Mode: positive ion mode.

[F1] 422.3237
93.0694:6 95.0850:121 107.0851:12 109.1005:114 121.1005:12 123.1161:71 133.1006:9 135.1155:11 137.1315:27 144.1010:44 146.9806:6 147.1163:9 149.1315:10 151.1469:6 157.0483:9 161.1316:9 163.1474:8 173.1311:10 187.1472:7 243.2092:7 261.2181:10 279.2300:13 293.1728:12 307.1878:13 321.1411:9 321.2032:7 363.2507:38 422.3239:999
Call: Ion formula C25H44NO4+; adduct and structure open. Class: Fatty Acyls. Eluted at 777 s.
Assigned peaks: 93.0694: C7H9+ | 95.0850: C7H11+ | 107.0851: C8H11+ | 109.1005: C8H13+ | 121.1005: C9H13+ | 123.1161: C9H15+ | 133.1006: C10H13+ | 135.1155: C10H15+ | 137.1315: C10H17+ | 144.1010: C7H14NO2+ | 147.1163: C11H15+ | 149.1315: C11H17+ | 151.1469: C11H19+ | 157.0483: C7H9O4+ | 161.1316: C12H17+ | 163.1474: C12H19+ | 173.1311: C13H17+ | 187.1472: C14H19+ | 243.2092: C18H27+ (C7H17NO4 lost) | 279.2300: C18H31O2+ (C7H13NO2 lost) | 293.1728: C17H25O4+ (C8H19N lost) | 307.1878: C18H27O4+ (C7H17N lost) | 321.2032: C19H29O4+ (C6H15N lost) | 363.2507: C22H35O4+ (C3H9N lost) | 422.3239: C25H44NO4+ precursor

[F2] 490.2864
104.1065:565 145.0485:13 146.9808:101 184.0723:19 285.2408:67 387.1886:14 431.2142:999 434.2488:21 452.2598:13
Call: C22H46NO7P, seen as [M+Na]+: LPC 14:0. Branching and the place of the chain on the backbone are not determined. Belongs to lysophosphatidylcholine. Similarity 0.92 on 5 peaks. Eluted at 805 s.
Assigned peaks: 104.1065: C5H14NO+ | 146.9808: C2H5NaO4P+ | 285.2408: C17H33O3+ | 387.1886: C17H33NaO6P+ (C5H13NO lost) | 431.2142: C19H37NaO7P+ (C3H9N lost)

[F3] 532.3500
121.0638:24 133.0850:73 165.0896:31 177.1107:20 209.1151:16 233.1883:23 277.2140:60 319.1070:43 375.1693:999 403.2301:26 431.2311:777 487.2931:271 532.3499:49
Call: Best formula C31H50NO4P as [M+H]+; not identified further. Eluted at 817 s.
Assigned peaks: 319.1070: C17H20O4P+ | 375.1693: C21H28O4P+ (C10H23N lost) | 431.2311: C25H36O4P+ (C6H15N lost) | 487.2931: C29H44O4P+ (C2H7N lost) | 532.3499: C31H51NO4P+ precursor

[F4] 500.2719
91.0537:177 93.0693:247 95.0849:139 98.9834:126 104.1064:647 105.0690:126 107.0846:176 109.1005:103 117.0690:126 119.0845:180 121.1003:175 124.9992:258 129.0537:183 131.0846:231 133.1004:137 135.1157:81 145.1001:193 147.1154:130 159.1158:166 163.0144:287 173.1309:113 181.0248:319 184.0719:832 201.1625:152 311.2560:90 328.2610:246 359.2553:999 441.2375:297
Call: Ion formula C25H43NO7P+; adduct and structure open. Class: Glycerophospholipids. Eluted at 830 s.
Assigned peaks: 91.0537: C7H7+ | 93.0693: C7H9+ | 95.0849: C7H11+ | 98.9834: H4O4P+ | 104.1064: C5H14NO+ | 105.0690: C8H9+ | 107.0846: C8H11+ | 109.1005: C8H13+ | 117.0690: C9H9+ | 119.0845: C9H11+ | 121.1003: C9H13+ | 124.9992: C2H6O4P+ | 129.0537: C6H9O3+ | 131.0846: C10H11+ | 133.1004: C10H13+ | 135.1157: C10H15+ | 145.1001: C11H13+ | 147.1154: C11H15+ | 159.1158: C12H15+ | 163.0144: C5H8O4P+ | 173.1309: C13H17+ | 181.0248: C5H10O5P+ | 184.0719: C5H15NO4P+ | 201.1625: C15H21+ | 311.2560: C19H35O3+ (C6H8NO4P lost) | 328.2610: C22H34NO+ (C3H9O6P lost) | 359.2553: C23H35O3+ (C2H8NO4P lost) | 441.2375: C23H38O6P+ (C2H5NO lost)

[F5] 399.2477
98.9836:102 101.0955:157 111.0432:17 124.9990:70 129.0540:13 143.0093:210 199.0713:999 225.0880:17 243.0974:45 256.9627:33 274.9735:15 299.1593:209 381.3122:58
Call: [M+H]+ of C18H39O7P. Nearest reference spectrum Tri(butoxyethyl)phosphate, O(CCOCCCC)P(=O)(OCCOCCCC)OCCOCCCC; the fit is partial, so an isomer is as likely. Compound class: Organic phosphoric acids and derivatives. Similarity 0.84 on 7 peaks. Eluted at 833 s.
Assigned peaks: 98.9836: H4O4P+ | 101.0955: C6H13O+ | 124.9990: C2H6O4P+ | 143.0093: C2H8O5P+ | 199.0713: C6H16O5P+ | 225.0880: C8H18O5P+ (C10H22O2 lost) | 243.0974: C8H20O6P+ (C10H20O lost) | 299.1593: C12H28O6P+ (C6H12O lost)

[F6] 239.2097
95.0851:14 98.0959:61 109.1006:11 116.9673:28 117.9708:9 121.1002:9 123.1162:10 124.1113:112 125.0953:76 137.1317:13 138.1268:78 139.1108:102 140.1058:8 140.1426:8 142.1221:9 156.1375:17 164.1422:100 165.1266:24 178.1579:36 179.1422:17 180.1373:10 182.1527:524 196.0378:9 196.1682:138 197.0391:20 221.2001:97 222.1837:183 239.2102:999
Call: C14H27N2O+; most likely C14H26N2O as [M+H]+. No structure assigned. Eluted at 836 s.
Assigned peaks: 98.0959: C6H12N+ (C8H15NO lost) | 124.1113: C8H14N+ (C6H13NO lost) | 125.0953: C8H13O+ (C6H14N2 lost) | 138.1268: C9H16N+ (C5H11NO lost) | 139.1108: C9H15O+ (C5H12N2 lost) | 164.1422: C11H18N+ (C3H9NO lost) | 165.1266: C11H17O+ (C3H10N2 lost) | 178.1579: C12H20N+ (C2H7NO lost) | 182.1527: C11H20NO+ (C3H7N lost) | 196.1682: C12H22NO+ (C2H5N lost) | 221.2001: C14H25N2+ (H2O lost) | 222.1837: C14H24NO+ (NH3 lost) | 239.2102: C14H27N2O+ precursor

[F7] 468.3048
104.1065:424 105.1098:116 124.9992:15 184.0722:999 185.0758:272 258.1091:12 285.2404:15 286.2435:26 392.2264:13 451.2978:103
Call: Lipid: LPC 14:0 (C22H46NO7P, [M+H]+). Eluted at 839 s.
Assigned peaks: 104.1065: C5H14NO+ | 184.0722: C5H15NO4P+

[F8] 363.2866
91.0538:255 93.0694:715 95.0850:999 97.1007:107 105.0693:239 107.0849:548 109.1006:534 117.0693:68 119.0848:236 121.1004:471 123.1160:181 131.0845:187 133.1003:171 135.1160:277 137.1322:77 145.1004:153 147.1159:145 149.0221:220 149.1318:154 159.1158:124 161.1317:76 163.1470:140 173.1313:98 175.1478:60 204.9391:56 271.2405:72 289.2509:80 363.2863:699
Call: [M+H-H2O]+ of MG 20:3, C23H40O4. Eluted at 843 s.
Assigned peaks: 91.0538: C7H7+ | 93.0694: C7H9+ | 95.0850: C7H11+ | 97.1007: C7H13+ | 105.0693: C8H9+ | 107.0849: C8H11+ | 109.1006: C8H13+ | 117.0693: C9H9+ | 119.0848: C9H11+ | 121.1004: C9H13+ | 123.1160: C9H15+ | 131.0845: C10H11+ | 133.1003: C10H13+ | 135.1160: C10H15+ | 137.1322: C10H17+ | 145.1004: C11H13+ | 147.1159: C11H15+ | 149.1318: C11H17+ | 159.1158: C12H15+ | 161.1317: C12H17+ | 163.1470: C12H19+ | 173.1313: C13H17+ (C10H22O3 lost) | 175.1478: C13H19+ (C10H20O3 lost) | 271.2405: C20H31+ (C3H8O3 lost) | 289.2509: C20H33O+ (C3H6O2 lost) | 363.2863: C23H39O3+ precursor

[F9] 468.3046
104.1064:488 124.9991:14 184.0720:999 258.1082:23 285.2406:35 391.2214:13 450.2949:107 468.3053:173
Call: Fragments are those of a lysophosphatidylcholine. Mass fits LPC 14:0, C22H46NO7P, as [M+H]+. Eluted at 861 s.
Assigned peaks: 104.1064: C5H14NO+ | 184.0720: C5H15NO4P+ | 450.2949: C22H45NO6P+ (H2O lost) | 468.3053: C22H47NO7P+ precursor

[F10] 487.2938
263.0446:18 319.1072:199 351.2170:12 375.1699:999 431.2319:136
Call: C29H44O4P+; most likely C29H43O4P as [M+H]+. No structure assigned. Class: Organic phosphoric acids and derivatives. Eluted at 883 s.
Possible structures for C29H43O4P [M+H]+ (probability): CC(C)(C)c1cc2c(c(C(C)(C)C)c1)OP(=O)(O)Oc1c(cc(C(C)(C)C)cc1C(C)(C)C)C2: 0.33 | CC(C)(C)c1ccc2c(C(C)(C)C)c1Cc1c(C(C)(C)C)ccc(c1C(C)(C)C)OP(=O)(O)O2: 0.04 | COP1(=O)Oc2c(cc(C(C)(C)C)cc2C(C)(C)C)-c2cc(C(C)(C)C)cc(C(C)(C)C)c2O1: 0.04 | CC(C)(C)c1cc2c(c(C(C)(C)C)c1)Cc1c(cc(C(C)(C)C)cc1C(C)(C)C)OP(=O)(O)O2: 0.04 | none of these: 0.55
Assigned peaks: 319.1072: C17H20O4P+ (C12H24 lost) | 375.1699: C21H28O4P+ (C8H16 lost) | 431.2319: C25H36O4P+ (C4H8 lost)

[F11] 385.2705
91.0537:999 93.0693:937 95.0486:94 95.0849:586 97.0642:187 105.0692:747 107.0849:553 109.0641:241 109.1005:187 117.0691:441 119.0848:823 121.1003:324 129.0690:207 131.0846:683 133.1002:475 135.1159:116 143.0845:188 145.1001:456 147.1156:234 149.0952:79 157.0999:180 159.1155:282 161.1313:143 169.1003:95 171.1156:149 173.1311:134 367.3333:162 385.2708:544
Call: Ion formula C25H37O3+; adduct and structure open. Eluted at 921 s.
Assigned peaks: 91.0537: C7H7+ | 93.0693: C7H9+ | 95.0486: C6H7O+ | 95.0849: C7H11+ | 97.0642: C6H9O+ | 105.0692: C8H9+ | 107.0849: C8H11+ | 109.0641: C7H9O+ | 109.1005: C8H13+ | 117.0691: C9H9+ | 119.0848: C9H11+ | 121.1003: C9H13+ | 129.0690: C10H9+ | 131.0846: C10H11+ | 133.1002: C10H13+ | 135.1159: C10H15+ | 143.0845: C11H11+ | 145.1001: C11H13+ | 147.1156: C11H15+ | 149.0952: C10H13O+ | 157.0999: C12H13+ | 159.1155: C12H15+ | 161.1313: C12H17+ | 169.1003: C13H13+ | 171.1156: C13H15+ | 173.1311: C13H17+ | 385.2708: C25H37O3+ precursor

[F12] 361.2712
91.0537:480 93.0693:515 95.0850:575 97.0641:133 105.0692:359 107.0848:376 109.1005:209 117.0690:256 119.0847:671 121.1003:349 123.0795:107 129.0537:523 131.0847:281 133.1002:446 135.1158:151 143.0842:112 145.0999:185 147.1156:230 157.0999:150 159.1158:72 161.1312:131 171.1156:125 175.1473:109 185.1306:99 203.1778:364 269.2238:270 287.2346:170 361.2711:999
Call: Ion formula C23H37O3+; adduct and structure open. Eluted at 931 s.
Assigned peaks: 91.0537: C7H7+ | 93.0693: C7H9+ | 95.0850: C7H11+ | 97.0641: C6H9O+ | 105.0692: C8H9+ | 107.0848: C8H11+ | 109.1005: C8H13+ | 117.0690: C9H9+ | 119.0847: C9H11+ | 121.1003: C9H13+ | 123.0795: C8H11O+ | 129.0537: C6H9O3+ | 131.0847: C10H11+ | 133.1002: C10H13+ | 135.1158: C10H15+ | 143.0842: C11H11+ | 145.0999: C11H13+ | 147.1156: C11H15+ | 157.0999: C12H13+ | 159.1158: C12H15+ | 161.1312: C12H17+ | 171.1156: C13H15+ (C10H22O3 lost) | 175.1473: C13H19+ (C10H18O3 lost) | 185.1306: C14H17+ (C9H20O3 lost) | 203.1778: C15H23+ (C8H14O3 lost) | 269.2238: C20H29+ (C3H8O3 lost) | 287.2346: C20H31O+ (C3H6O2 lost) | 361.2711: C23H37O3+ precursor

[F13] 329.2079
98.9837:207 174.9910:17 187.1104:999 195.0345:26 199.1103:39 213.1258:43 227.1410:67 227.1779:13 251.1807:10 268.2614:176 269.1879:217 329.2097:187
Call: C21H29O3+; most likely C21H28O3 as [M+H]+. No structure assigned. Class: Prenol lipids. Eluted at 959 s.
Possible structures for C21H28O3 [M+H]+ (probability): methyl 7-oxodehydroabietate, COC(=O)C1(C)CCCC2(C)c3ccc(C(C)C)cc3C(=O)CC12: 0.49 | COC(=O)C1(C)CCCC2(C)c3cc(O)c(C(C)C)cc3C=CC12: 0.14 | C=C(C)c1cc(O)cc2c1CCC1C(C)(C(=O)OC)CCCC21C: 0.06 | none of these: 0.31
Assigned peaks: 187.1104: C13H15O+ (C8H14O2 lost) | 213.1258: C15H17O+ (C6H12O2 lost) | 227.1410: C16H19O+ (C5H10O2 lost) | 269.1879: C19H25O+ (C2H4O2 lost) | 329.2097: C21H29O3+ precursor

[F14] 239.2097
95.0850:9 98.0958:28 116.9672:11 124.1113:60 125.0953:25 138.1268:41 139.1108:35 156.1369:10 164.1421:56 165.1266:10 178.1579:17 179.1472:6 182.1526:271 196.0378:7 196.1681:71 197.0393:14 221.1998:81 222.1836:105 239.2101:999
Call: C14H27N2O+; most likely C14H26N2O as [M+H]+. No structure assigned. Eluted at 1008 s.
Assigned peaks: 98.0958: C6H12N+ (C8H15NO lost) | 124.1113: C8H14N+ (C6H13NO lost) | 125.0953: C8H13O+ (C6H14N2 lost) | 138.1268: C9H16N+ (C5H11NO lost) | 139.1108: C9H15O+ (C5H12N2 lost) | 164.1421: C11H18N+ (C3H9NO lost) | 178.1579: C12H20N+ (C2H7NO lost) | 182.1526: C11H20NO+ (C3H7N lost) | 196.1681: C12H22NO+ (C2H5N lost) | 221.1998: C14H25N2+ (H2O lost) | 222.1836: C14H24NO+ (NH3 lost) | 239.2101: C14H27N2O+ precursor

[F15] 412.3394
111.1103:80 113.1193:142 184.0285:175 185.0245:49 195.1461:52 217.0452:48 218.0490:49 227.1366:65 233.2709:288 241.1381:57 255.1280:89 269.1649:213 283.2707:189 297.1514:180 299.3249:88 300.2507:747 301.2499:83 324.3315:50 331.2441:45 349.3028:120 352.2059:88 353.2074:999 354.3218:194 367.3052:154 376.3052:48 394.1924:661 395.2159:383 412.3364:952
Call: Unassigned. Eluted at 1021 s.

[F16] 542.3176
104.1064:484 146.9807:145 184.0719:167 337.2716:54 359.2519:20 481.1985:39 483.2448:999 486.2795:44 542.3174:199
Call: C26H50NNaO7P+; most likely C26H50NO7P as [M+Na]+. No structure assigned. Class: Glycerophospholipids. Eluted at 1037 s.
Assigned peaks: 104.1064: C5H14NO+ | 146.9807: C2H5NaO4P+ | 337.2716: C21H37O3+ | 483.2448: C23H41NaO7P+ (C3H9N lost) | 542.3174: C26H50NNaO7P+ precursor

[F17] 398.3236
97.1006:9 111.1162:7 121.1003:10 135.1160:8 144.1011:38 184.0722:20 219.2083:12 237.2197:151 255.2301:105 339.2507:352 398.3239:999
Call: Ion formula C23H44NO4+; adduct and structure open. Class: Fatty Acyls. Eluted at 1039 s.
Assigned peaks: 144.1011: C7H14NO2+ | 237.2197: C16H29O+ (C7H15NO3 lost) | 255.2301: C16H31O2+ (C7H13NO2 lost) | 339.2507: C20H35O4+ (C3H9N lost) | 398.3239: C23H44NO4+ precursor

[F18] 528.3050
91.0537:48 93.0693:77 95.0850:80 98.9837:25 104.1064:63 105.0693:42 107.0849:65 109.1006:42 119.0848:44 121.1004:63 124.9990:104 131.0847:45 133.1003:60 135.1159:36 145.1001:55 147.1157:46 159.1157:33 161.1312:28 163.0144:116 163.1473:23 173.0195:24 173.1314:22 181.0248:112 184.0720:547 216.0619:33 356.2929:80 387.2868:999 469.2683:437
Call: Ion formula C27H47NO7P+; adduct and structure open. Class: Glycerophospholipids. Eluted at 1041 s.
Assigned peaks: 91.0537: C7H7+ | 93.0693: C7H9+ | 95.0850: C7H11+ | 104.1064: C5H14NO+ | 105.0693: C8H9+ | 107.0849: C8H11+ | 109.1006: C8H13+ | 119.0848: C9H11+ | 121.1004: C9H13+ | 124.9990: C2H6O4P+ | 131.0847: C10H11+ | 133.1003: C10H13+ | 145.1001: C11H13+ | 147.1157: C11H15+ | 163.0144: C5H8O4P+ | 181.0248: C5H10O5P+ | 184.0720: C5H15NO4P+ | 356.2929: C24H38NO+ (C3H9O6P lost) | 387.2868: C25H39O3+ (C2H8NO4P lost) | 469.2683: C25H42O6P+ (C2H5NO lost)

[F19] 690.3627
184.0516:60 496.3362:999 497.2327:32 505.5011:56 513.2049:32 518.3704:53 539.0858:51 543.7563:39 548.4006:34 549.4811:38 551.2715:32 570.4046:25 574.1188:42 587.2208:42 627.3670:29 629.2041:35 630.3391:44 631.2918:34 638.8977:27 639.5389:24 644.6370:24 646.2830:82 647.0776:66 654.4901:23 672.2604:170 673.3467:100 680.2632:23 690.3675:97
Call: No confident match or formula. Eluted at 1064 s.

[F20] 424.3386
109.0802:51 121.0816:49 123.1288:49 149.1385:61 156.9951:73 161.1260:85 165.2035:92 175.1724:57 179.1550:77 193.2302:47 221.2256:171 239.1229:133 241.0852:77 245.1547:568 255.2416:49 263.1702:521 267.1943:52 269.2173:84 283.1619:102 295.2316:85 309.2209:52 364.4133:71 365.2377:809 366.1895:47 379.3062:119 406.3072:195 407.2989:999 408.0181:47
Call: Unknown. Eluted at 1076 s.

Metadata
Organism: Mus musculus
Study design: Lipidomics of mouse lungs during normal postnatal development, comparing post-natal day 7, day 14 and adult animals. Lipid fractions from a modified Folch extraction were analysed by LC-MS/MS.
Sample: strain: C57BL/6J; material: lung; method: LC-MS/MS lipidomics, HSS T3 column, Velos Orbitrap, positive mode
Project: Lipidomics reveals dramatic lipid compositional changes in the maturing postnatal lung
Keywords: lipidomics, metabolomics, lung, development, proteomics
